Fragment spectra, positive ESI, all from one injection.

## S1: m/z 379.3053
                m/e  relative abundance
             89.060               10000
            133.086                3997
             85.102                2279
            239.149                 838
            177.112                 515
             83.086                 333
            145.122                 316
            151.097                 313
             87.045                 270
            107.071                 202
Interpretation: Fragment formulas: 133.086 C6H13O3+, 89.060 C4H9O2+. The ion is C20H43O6+. Likely class: Organooxygen compounds. It comes off at 10.2 min.

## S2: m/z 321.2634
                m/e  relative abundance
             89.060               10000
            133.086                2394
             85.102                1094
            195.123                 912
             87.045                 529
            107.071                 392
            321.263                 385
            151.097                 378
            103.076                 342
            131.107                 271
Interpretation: Peaks explained: 195.123 C8H19O5+, 85.102 C6H13+. Ion C17H37O5+, likely [M+H]+ of C17H36O5; structure open. Likely class: Organooxygen compounds. It comes off at 10.0 min.
Ranked candidates for C17H36O5 [M+H]+: 2-[2-[2-(2-nonoxyethoxy)ethoxy]ethoxy]ethanol, CCCCCCCCCOCCOCCOCCOCCO 0.49; 2-[2-[2-[2-(7-methyloctoxy)ethoxy]ethoxy]ethoxy]ethanol, CC(C)CCCCCCOCCOCCOCCOCCO 0.04; 2-[2-[2-[2-(2-methyloctoxy)ethoxy]ethoxy]ethoxy]ethanol, CCCCCCC(C)COCCOCCOCCOCCO 0.04; 2-[2-[2-[2-(3-methyloctoxy)ethoxy]ethoxy]ethoxy]ethanol, CCCCCC(C)CCOCCOCCOCCOCCO 0.04; 2-[2-[2-[2-(6-methyloctoxy)ethoxy]ethoxy]ethoxy]ethanol, CCC(C)CCCCCOCCOCCOCCOCCO 0.03; none of these 0.36

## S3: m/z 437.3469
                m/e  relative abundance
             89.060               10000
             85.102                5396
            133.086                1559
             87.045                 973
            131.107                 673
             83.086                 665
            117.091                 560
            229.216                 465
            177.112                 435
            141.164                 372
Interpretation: Peaks explained: 133.086 C6H13O3+, 131.107 C7H15O2+, 89.060 C4H9O2+, 87.045 C4H7O2+, 85.102 C6H13+, 83.086 C6H11+. The ion is C23H49O7+. Likely class: Organooxygen compounds. It comes off at 10.4 min.

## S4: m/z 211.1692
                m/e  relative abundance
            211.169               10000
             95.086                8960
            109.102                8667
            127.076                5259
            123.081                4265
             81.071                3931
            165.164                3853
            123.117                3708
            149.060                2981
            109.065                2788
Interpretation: Ion C13H23O2+, likely [M+H]+ of C13H22O2; structure open. It comes off at 10.1 min.

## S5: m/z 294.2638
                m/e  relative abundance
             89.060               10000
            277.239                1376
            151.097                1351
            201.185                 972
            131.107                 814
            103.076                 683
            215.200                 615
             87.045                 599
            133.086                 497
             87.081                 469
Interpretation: Ion C15H36NO4+, likely [M+NH4]+ of C15H32O4; structure open. It comes off at 9.9 min.

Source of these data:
Source given for the study: environmental samples
Acquired on: Q Exactive
Preparation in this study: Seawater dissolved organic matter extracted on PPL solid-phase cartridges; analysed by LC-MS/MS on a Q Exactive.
Material: seawater dissolved organic matter (PPL extract)
Extract: PPL solid phase extraction
Setting: coastal survey (SMART)
Data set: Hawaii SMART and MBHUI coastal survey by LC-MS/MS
